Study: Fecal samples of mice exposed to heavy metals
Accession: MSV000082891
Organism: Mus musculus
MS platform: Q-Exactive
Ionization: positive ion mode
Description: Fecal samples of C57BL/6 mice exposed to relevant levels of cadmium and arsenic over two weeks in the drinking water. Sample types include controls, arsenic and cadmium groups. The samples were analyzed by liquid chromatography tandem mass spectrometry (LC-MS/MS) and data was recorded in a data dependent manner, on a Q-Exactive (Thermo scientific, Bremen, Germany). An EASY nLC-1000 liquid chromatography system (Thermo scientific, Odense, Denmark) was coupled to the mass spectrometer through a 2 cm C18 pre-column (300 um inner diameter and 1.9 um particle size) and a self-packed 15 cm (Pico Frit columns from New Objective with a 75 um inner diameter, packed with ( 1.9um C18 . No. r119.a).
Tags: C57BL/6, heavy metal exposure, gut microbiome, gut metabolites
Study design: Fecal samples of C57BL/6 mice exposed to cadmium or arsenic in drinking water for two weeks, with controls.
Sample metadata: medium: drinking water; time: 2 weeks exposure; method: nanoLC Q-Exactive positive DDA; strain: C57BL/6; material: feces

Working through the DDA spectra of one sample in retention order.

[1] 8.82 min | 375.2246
>25%: 70.066 [C4H8N+] 72.082 [C4H10N+] 86.097 [C5H12N+] 129.103 [C6H13N2O+] 159.113 [C7H15N2O2+] 173.129 [C8H17N2O2+] 201.124 [C9H17N2O3+] 219.134 [C9H19N2O4+]
<25%: 84.082 [C5H10N+] 116.071 [C5H10NO2+]
What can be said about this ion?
C16H31N4O6+; most likely C16H30N4O6 as [M+H]+. No structure assigned.

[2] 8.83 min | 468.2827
>25%: 70.066 [C4H8N+] 169.134 [C9H17N2O+] 180.077 [C8H10N3O2+] 254.150 [C12H20N3O3+] 325.224 [C16H29N4O3+]
<25%: 72.082 [C4H10N+] 116.071 [C5H10NO2+] 155.082 [C7H11N2O2+] 197.129 [C10H17N2O2+] 226.155 [C11H20N3O2+]
What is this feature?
C22H38N5O6+; most likely C22H37N5O6 as [M+H]+. No structure assigned.

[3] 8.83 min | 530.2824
>25%: 70.066 [C4H8N+] 187.108 [C8H15N2O3+] 215.139 [C10H19N2O3+]
<25%: 72.082 [C4H10N+] 86.097 [C5H12N+] 102.056 [C4H8NO2+] 185.093 [C8H13N2O3+] 199.108 [C9H15N2O3+] 213.088 [C9H13N2O4+] 215.106 [C12H13N3O+•]
Identity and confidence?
C23H40N5O9+; most likely C23H39N5O9 as [M+H]+. No structure assigned.

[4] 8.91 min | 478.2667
>25%: 72.082 [C4H10N+] 86.097 [C5H12N+] 120.081 [C8H10N+] 133.061 [C4H9N2O3+] 219.150 [C13H19N2O+] 232.130 [C9H18N3O4+] 247.145 [C14H19N2O2+]
<25%: 70.066 [C4H8N+] 84.082 [C5H10N+] 215.103 [C9H15N2O4+]
Best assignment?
C23H36N5O6+; most likely C23H35N5O6 as [M+H]+. No structure assigned.
Structure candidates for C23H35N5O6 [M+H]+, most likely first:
- CC(C)C(NC(=O)C(N)Cc1ccccc1)C(=O)NC(C(=O)NC(CC(N)=O)C(=O)O)C(C)C (in silico) 0.10
- something else 0.90

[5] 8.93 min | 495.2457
>25%: 72.082 [C4H10N+] 102.056 [C4H8NO2+] 120.081 [C8H10N+] 166.087 [C9H12NO2+] 173.129 [C8H17N2O2+] 183.113 [C9H15N2O2+] 203.103 [C8H15N2O4+] 231.097 231.114 [C13H15N2O2+] 277.119 [C14H17N2O4+]
Annotation?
C23H35N4O8+; most likely C23H34N4O8 as [M+H]+. No structure assigned.
Structure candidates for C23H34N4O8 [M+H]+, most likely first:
- CC(C)C(N)C(=O)NC(C(=O)NC(CCC(=O)O)C(=O)NC(Cc1ccccc1)C(=O)O)C(C)O (in silico) 0.19
- something else 0.81

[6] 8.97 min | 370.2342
>25%: 110.072 [C5H8N3+] 156.077 [C6H10N3O2+] 324.229 [C17H30N3O3+ (loss of CH2O2)] 370.234 [C18H32N3O5+ (precursor)]
<25%: 70.066 [C4H8N+] 84.082 [C5H10N+] 86.097 [C5H12N+] 95.061 [C5H7N2+] 112.087 [C5H10N3+] 162.055 [C9H8NO2+]
What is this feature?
Best ion formula, uncertain: C18H32N3O5+.

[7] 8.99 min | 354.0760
>25%: 178.032 [C9H8NOS+] 308.070 [C13H14N3O4S+ (loss of CH2O2)]
<25%: 128.071 [C6H10NO2+] 205.044 [C10H9N2OS+] 236.038 [C11H10NO3S+] 251.049 [C11H11N2O3S+] 291.044 [C13H11N2O4S+ (loss of CH5NO2)] 297.055 [C12H13N2O5S+ (loss of C2H3NO)] 337.050 [C14H13N2O6S+ (loss of NH3)] 354.076 [C14H16N3O6S+ (precursor)]
What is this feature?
C14H16N3O6S+; most likely C14H15N3O6S as [M+H]+. No structure assigned.

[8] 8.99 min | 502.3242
>25%: 72.082 [C4H10N+] 86.097 [C5H12N+] 171.150 [C9H19N2O+] 187.144 [C9H19N2O2+] 199.145 [C10H19N2O2+] 215.139 [C10H19N2O3+]
<25%: 70.066 [C4H8N+] 116.071 [C5H10NO2+] 189.124 [C8H17N2O3+] 314.208 [C15H28N3O4+]
Best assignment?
C23H44N5O7+; most likely C23H43N5O7 as [M+H]+. No structure assigned.

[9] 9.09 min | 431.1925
>25%: 70.066 [C4H8N+] 199.108 [C9H15N2O3+] 227.103 [C10H15N2O4+]
<25%: 72.081 86.097 [C5H12N+] 130.065 [C9H8N+] 188.071 [C11H10NO2+] 205.097 [C11H13N2O2+] 245.113 316.130 [C16H18N3O4+]
Best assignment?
Level 3: related to the [M+H]+ ion of Neogen, CCC(C)C(N)C(=O)NC(CCC(=O)O)C(=O)NC(Cc1c[nH]c2ccccc12)C(=O)O, with -CH4 (-16.0313 Da). Likely C21H26N4O6, observed as [M+H]+. The scaffold is a hypothesis.

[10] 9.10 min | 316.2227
>25%: 86.097 [C5H12N+] 157.134 [C8H17N2O+]
<25%: 70.066 [C4H8N+] 72.082 84.082 [C5H10N+] 114.067 [C4H8N3O+] 115.070 116.071 132.102 [C6H14NO2+] 185.129 [C9H17N2O2+]
What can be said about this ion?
C15H30N3O4+; most likely C15H29N3O4 as [M+H]+. No structure assigned.
Structure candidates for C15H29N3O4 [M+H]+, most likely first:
- Ala-Ile-Ile, CCC(C)C(NC(=O)C(NC(=O)C(C)N)C(C)CC)C(=O)O 0.08
- Ala-Ile-Leu, CCC(C)C(NC(=O)C(C)N)C(=O)NC(CC(C)C)C(=O)O 0.06
- Ala-Leu-Ile, CCC(C)C(NC(=O)C(CC(C)C)NC(=O)C(C)N)C(=O)O 0.05
- Ala-Leu-Leu, CC(C)CC(NC(=O)C(CC(C)C)NC(=O)C(C)N)C(=O)O 0.03
- something else 0.78

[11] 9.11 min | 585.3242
>25%: 70.066 [C4H8N+] 155.082 [C7H11N2O2+] 226.155 [C11H20N3O2+] 254.150 [C12H20N3O3+] 343.198
<25%: 72.082 [C4H10N+] 86.097 [C5H12N+] 157.098 [C7H13N2O2+] 189.124 [C8H17N2O3+] 215.140 [C10H19N2O3+]
Annotation?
C26H45N6O9+; most likely C26H44N6O9 as [M+H]+. No structure assigned.

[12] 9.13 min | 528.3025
>25%: 70.066 [C4H8N+] 86.097 [C5H12N+] 169.097 [C8H13N2O2+] 173.092 [C7H13N2O3+] 215.140 [C10H19N2O3+] 227.103 [C10H15N2O4+]
<25%: 72.082 [C4H10N+] 141.103 [C7H13N2O+] 243.134 [C11H19N2O4+] 298.141 [C13H20N3O5+]
Which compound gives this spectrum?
C24H42N5O8+; most likely C24H41N5O8 as [M+H]+. No structure assigned.

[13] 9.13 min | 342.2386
>25%: 70.066 [C4H8N+] 86.097 [C5H12N+] 229.155 [C11H21N2O3+]
<25%: 72.082 [C4H10N+] 84.081 [C5H10N+] 114.067 116.071 [C5H10NO2+] 129.103 [C6H13N2O+] 183.150 [C10H19N2O+] 211.145 [C11H19N2O2+]
What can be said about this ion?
Level 2: diprotin A | C17H31N3O4 | [M+H]+ | CCC(C)C(N)C(=O)N1CCCC1C(=O)NC(C(=O)O)C(C)CC Stereochemistry is not determined.

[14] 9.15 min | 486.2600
>25%: 72.082 [C4H10N+] 163.039 [C9H7O3+] 236.128 [C13H18NO3+] 307.202 [C17H27N2O3+] 324.229 [C17H30N3O3+]
<25%: 70.066 [C4H8N+] 86.097 [C5H12N+] 116.071 [C5H10NO2+] 253.155 [C13H21N2O3+] 486.262 [C26H36N3O6+ (precursor)]
Annotation?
C26H36N3O6+; most likely C26H35N3O6 as [M+H]+. No structure assigned.

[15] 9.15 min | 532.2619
>25%: 70.066 [C4H8N+] 72.082 [C4H10N+] 86.097 [C5H12N+] 102.055 [C4H8NO2+] 143.118 [C7H15N2O+] 173.056 [C6H9N2O4+] 187.072 [C7H11N2O4+] 201.124 [C9H17N2O3+] 302.099 [C11H16N3O7+]
<25%: 171.113 [C8H15N2O2+]
What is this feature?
C22H38N5O10+; most likely C22H37N5O10 as [M+H]+. No structure assigned.

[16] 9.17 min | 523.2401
>25%: 70.066 [C4H8N+] 86.097 [C5H12N+] 120.081 [C8H10N+] 215.140 [C10H19N2O3+]
<25%: 72.082 [C4H10N+] 84.082 [C5H10N+] 116.071 [C5H10NO2+] 129.103 [C6H13N2O+] 166.087 [C9H12NO2+] 295.098
What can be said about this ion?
C24H35N4O9+; most likely C24H34N4O9 as [M+H]+. No structure assigned.

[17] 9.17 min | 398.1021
>25%: 178.032 [C9H8NOS+] 251.049 [C11H11N2O3S+] 297.055 [C12H13N2O5S+] 352.097 [C15H18N3O5S+ (loss of CH2O2)] 380.092 [C16H18N3O6S+ (loss of H2O)]
<25%: 70.066 [C4H8N+] 84.082 [C5H10N+] 86.097 [C5H12N+] 308.071 [C13H14N3O4S+ (loss of C3H6O3)] 334.086 [C15H16N3O4S+ (loss of CH2O2 + H2O)]
Best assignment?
Best ion formula, uncertain: C16H20N3O7S+.

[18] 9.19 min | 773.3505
>25%: 70.066 [C4H8N+] 129.103 [C6H13N2O+] 315.135 [C17H19N2O4+] 412.188 [C22H26N3O5+] 534.189 [C28H28N3O8+]
<25%: 84.082 [C5H10N+] 136.076 [C8H10NO+] 440.183 [C23H26N3O6+] 461.172 506.194 [C27H28N3O7+]
Annotation?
C40H49N6O10+; most likely C40H48N6O10 as [M+H]+. No structure assigned.

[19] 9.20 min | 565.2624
>25%: 84.045 [C4H6NO+] 101.072 [C4H9N2O+] 120.081 [C8H10N+] 172.072 [C6H10N3O3+] 173.056 [C6H9N2O4+] 190.083 [C6H12N3O4+] 301.115 [C11H17N4O6+]
<25%: 72.082 [C4H10N+] 86.097 [C5H12N+] 145.061 [C5H9N2O3+]
What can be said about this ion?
Composition C25H37N6O9+; not identified further. Class: Polypeptides.

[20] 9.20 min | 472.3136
>25%: 72.082 [C4H10N+] 256.166 [C12H22N3O3+]
<25%: 70.066 [C4H8N+] 84.081 [C5H10N+] 86.097 [C5H12N+] 116.071 [C5H10NO2+] 157.097 [C7H13N2O2+] 171.150 [C9H19N2O+] 211.145 [C11H19N2O2+] 217.155 [C10H21N2O3+]
What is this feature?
Composition C22H42N5O6+; not identified further. Class: Polypeptides.

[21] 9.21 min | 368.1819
>25%: 70.066 [C4H8N+] 72.082 [C4H10N+] 84.082 [C5H10N+] 136.076 [C8H10NO+] 178.087 [C10H12NO2+] 182.082 [C9H12NO3+] 205.098 [C11H13N2O2+] 236.038 269.114 [C12H17N2O5+ (loss of C5H9NO)] 368.182 [C17H26N3O6+ (precursor)]
Which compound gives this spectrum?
C17H26N3O6+; most likely C17H25N3O6 as [M+H]+. No structure assigned.

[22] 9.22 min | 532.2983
>25%: 86.097 [C5H12N+] 187.145 [C9H19N2O2+] 201.124 [C9H17N2O3+] 215.139 [C10H19N2O3+]
<25%: 70.066 [C4H8N+] 72.082 [C4H10N+] 143.118 [C7H15N2O+] 159.077 [C6H11N2O3+] 187.072 [C7H11N2O4+] 229.119 [C10H17N2O4+]
What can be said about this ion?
C23H42N5O9+; most likely C23H41N5O9 as [M+H]+. No structure assigned.

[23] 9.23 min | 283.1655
>25%: 89.060 133.086
<25%: 70.066 84.082 86.097 136.076 [C8H10NO+] 177.113 247.145 265.155 [C14H21N2O3+ (loss of H2O)] 283.166 [C14H23N2O4+ (precursor)]
Annotation?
Composition C14H23N2O4+; not identified further. This ion alone may not settle the call.

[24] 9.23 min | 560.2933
>25%: 72.082 [C4H10N+] 86.097 [C5H12N+] 102.055 [C4H8NO2+] 143.118 [C7H15N2O+] 187.108 [C8H15N2O3+] 215.103 [C9H15N2O4+]
<25%: 118.087 [C5H12NO2+] 171.113 [C8H15N2O2+] 201.124 [C9H17N2O3+] 344.146 [C14H22N3O7+]
What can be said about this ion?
C24H42N5O10+; most likely C24H41N5O10 as [M+H]+. No structure assigned.

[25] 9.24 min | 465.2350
>25%: 86.097 [C5H12N+] 120.081 [C8H10N+]
<25%: 70.066 [C4H8N+] 72.082 [C4H10N+] 84.082 [C5H10N+] 148.061 [C5H10NO4+] 171.113 [C8H15N2O2+] 177.103 [C10H13N2O+] 205.098 [C11H13N2O2+] 295.130 [C14H19N2O5+]
Which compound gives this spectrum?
C22H33N4O7+; most likely C22H32N4O7 as [M+H]+. No structure assigned. Class: Polypeptides.
Structure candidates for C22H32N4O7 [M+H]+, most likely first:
- CC(C)CC(NC(=O)CN)C(=O)NC(Cc1ccccc1)C(=O)NC(CCC(=O)O)C(=O)O (in silico) 0.16
- CCC(C)C(NC(=O)CN)C(=O)NC(Cc1ccccc1)C(=O)NC(CCC(=O)O)C(=O)O (in silico) 0.04
- something else 0.80

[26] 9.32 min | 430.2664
>25%: 72.082 [C4H10N+] 84.045 [C4H6NO+] 86.097 [C5H12N+] 101.072 [C4H9N2O+] 143.118 [C7H15N2O+] 171.113 [C8H15N2O2+] 197.129 [C10H17N2O2+] 242.150 [C11H20N3O3+] 243.134 [C11H19N2O4+]
<25%: 70.066 [C4H8N+]
Annotation?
C19H36N5O6+; most likely C19H35N5O6 as [M+H]+. No structure assigned.

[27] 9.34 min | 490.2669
>25%: 70.066 [C4H8N+] 86.097 [C5H12N+] 155.082 [C7H11N2O2+] 320.161 [C16H22N3O4+]
<25%: 72.082 [C4H10N+] 127.087 [C6H11N2O+] 212.104 [C9H14N3O3+] 223.108 [C11H15N2O3+] 359.172 [C18H23N4O4+] 377.183 [C18H25N4O5+]
Annotation?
C24H36N5O6+; most likely C24H35N5O6 as [M+H]+. No structure assigned. Class: Polypeptides.

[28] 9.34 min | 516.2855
>25%: 70.066 [C4H8N+] 72.082 [C4H10N+] 86.097 [C5H12N+] 169.134 [C9H17N2O+] 197.129 [C10H17N2O2+]
<25%: 129.103 [C6H13N2O+] 150.059 [C5H12NO2S+] 171.113 [C8H15N2O2+] 207.080 [C7H15N2O3S+] 286.140 [C12H20N3O5+]
Annotation?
C23H42N5O6S+; most likely C23H41N5O6S as [M+H]+. No structure assigned. Class: Polypeptides.
Structure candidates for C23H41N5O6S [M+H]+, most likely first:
- CSCCC(NC(=O)CNC(=O)C(CC(C)C)NC(=O)C(NC(=O)C1CCCN1)C(C)C)C(=O)O (in silico) 0.07
- CCC(C)C(NC(=O)C(NC(=O)C1CCCN1)C(C)C)C(=O)NCC(=O)NC(CCSC)C(=O)O (in silico) 0.03
- something else 0.90

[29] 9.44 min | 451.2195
>25%: 70.066 [C4H8N+] 72.082 [C4H10N+] 86.097 [C5H12N+] 120.081 [C8H10N+] 143.118 [C7H15N2O+] 166.087 [C9H12NO2+] 171.113 [C8H15N2O2+] 239.176 [C13H23N2O2+]
<25%: 110.072 [C5H8N3+] 240.179
Identity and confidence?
C21H31N4O7+; most likely C21H30N4O7 as [M+H]+. No structure assigned.

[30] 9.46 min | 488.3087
>25%: 86.097 [C5H12N+] 173.129 [C8H17N2O2+] 201.124 [C9H17N2O3+] 240.135 [C11H18N3O3+]
<25%: 132.102 [C6H14NO2+] 143.118 [C7H15N2O+] 171.113 [C8H15N2O2+] 229.119 [C10H17N2O4+] 258.145 [C11H20N3O4+] 286.141 [C12H20N3O5+]
Which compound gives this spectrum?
C22H42N5O7+; most likely C22H41N5O7 as [M+H]+. No structure assigned.

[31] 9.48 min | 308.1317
>25%: 308.132 [C16H22NO3S+ (precursor)]
<25%: 70.066 [C4H8N+] 84.082 [C5H10N+] 126.038 [C6H8NS+] 139.022 [C7H7OS+] 163.112 [C11H15O+] 165.037 [C9H9OS+] 170.027 [C7H8NO2S+] 206.064 [C11H12NOS+] 252.070 [C12H14NO3S+ (loss of C4H8)]
Best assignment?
Ion C16H22NO3S+; neutral C16H21NO3S, RDBE 7; structure open.

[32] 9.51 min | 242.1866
>25%: 84.045 [C4H6NO+] 86.097 [C5H12N+] 197.129 [C10H17N2O2+ (loss of C2H7N)] 224.176 [C12H22N3O+ (loss of H2O)] 225.124 242.187 [C12H24N3O2+ (precursor)]
<25%: 129.066 [C5H9N2O2+] 141.066 [C6H9N2O2+] 161.096 224.092
Identity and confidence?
C12H24N3O2+; most likely C12H23N3O2 as [M+H]+. No structure assigned.

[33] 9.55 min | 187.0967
>25%: 81.071 [C6H9+] 95.086 [C7H11+ (loss of C2H4O4)] 109.065 [C7H9O+ (loss of C2H6O3)] 123.081 [C8H11O+ (loss of CH2O2 + H2O)] 151.076 [C9H11O2+ (loss of 2 H2O)]
<25%: 79.055 [C6H7+] 105.070 [C8H9+ (loss of CH6O4)] 109.102 [C8H13+ (loss of CH2O4)] 141.091 [C8H13O2+ (loss of CH2O2)] 169.087 [C9H13O3+ (loss of H2O)]
Annotation?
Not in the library, but it fragments like Azelaic acid (O=C(O)CCCCCCCC(=O)O) offset by -2.0157 = -H2. Formula C9H14O4, [M+H]+. The scaffold is a hypothesis.

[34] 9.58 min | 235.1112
>25%: 102.038 [C4H8NS+] 116.071 [C5H10NO2+] 149.075 [C5H13N2OS+ (loss of C4H6O2)] 158.082 [C7H12NO3+ (loss of C2H7NS)] 235.111 [C9H19N2O3S+ (precursor)]
<25%: 78.038 [C2H8NS+] 87.045 [C4H7O2+] 131.064 [C5H11N2S+] 132.048 [C5H10NOS+] 140.071 [C7H10NO2+ (loss of C2H9NOS)]
Best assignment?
C9H19N2O3S+; most likely C9H18N2O3S as [M+H]+. No structure assigned.
Structure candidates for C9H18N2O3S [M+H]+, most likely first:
- CC(O)CC(=O)NCCC(=O)NCCS (in silico) 0.13
- something else 0.87

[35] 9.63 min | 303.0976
>25%: 144.102 257.093 [C14H13N2O3+ (loss of CH2O2)] 303.099 [C15H15N2O5+ (precursor)]
<25%: 86.097 120.081 [C8H10N+] 137.060 [C8H9O2+] 143.118 166.087 [C9H12NO2+] 167.090 257.181
What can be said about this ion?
C15H15N2O5+; most likely C15H14N2O5 as [M+H]+. No structure assigned.

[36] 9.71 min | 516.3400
>25%: 86.097 [C5H12N+] 143.118 [C7H15N2O+] 187.145 [C9H19N2O2+] 272.161 [C12H22N3O4+]
<25%: 70.066 [C4H8N+] 72.082 [C4H10N+] 171.113 [C8H15N2O2+] 201.124 [C9H17N2O3+] 215.139 [C10H19N2O3+] 286.141 [C12H20N3O5+]
Best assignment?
C24H46N5O7+; most likely C24H45N5O7 as [M+H]+. No structure assigned.

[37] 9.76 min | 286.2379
>25%: 268.227 [C16H30NO2+ (loss of H2O)] 286.238 [C16H32NO3+ (precursor)]
<25%: 70.066 95.086 111.045 183.066 197.045 250.217 [C16H28NO+ (loss of 2 H2O)] 269.231
Annotation?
C16H32NO3+; most likely C16H31NO3 as [M+H]+. No structure assigned.
Structure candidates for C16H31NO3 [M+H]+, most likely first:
- CC1NC(CCCCCCCCCC(=O)O)CCC1O (in silico) 0.14
- something else 0.86

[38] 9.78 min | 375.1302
>25%: 86.097 [C5H12N+] 97.029 [C5H5O2+] 216.124 243.088 357.120 [C17H17N4O5+ (loss of H2O)] 375.130 [C17H19N4O6+ (precursor)]
<25%: 70.066 [C4H8N+] 84.082 [C5H10N+] 142.087 [C7H12NO2+] 285.099 [C14H13N4O3+ (loss of C3H6O3)]
Annotation?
C17H19N4O6+; most likely C17H18N4O6 as [M+H]+. No structure assigned.
Structure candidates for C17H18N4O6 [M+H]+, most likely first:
- Vitamin B2 aldehyde, Cc1cc2nc3c(=O)[nH]c(=O)nc-3n(CC(O)C(O)C(O)C=O)c2cc1C 0.30
- Cc1cc2nc3c(=O)[nH]c(=O)nc-3n(CC3OC(O)C(O)C3O)c2cc1C 0.14
- something else 0.56
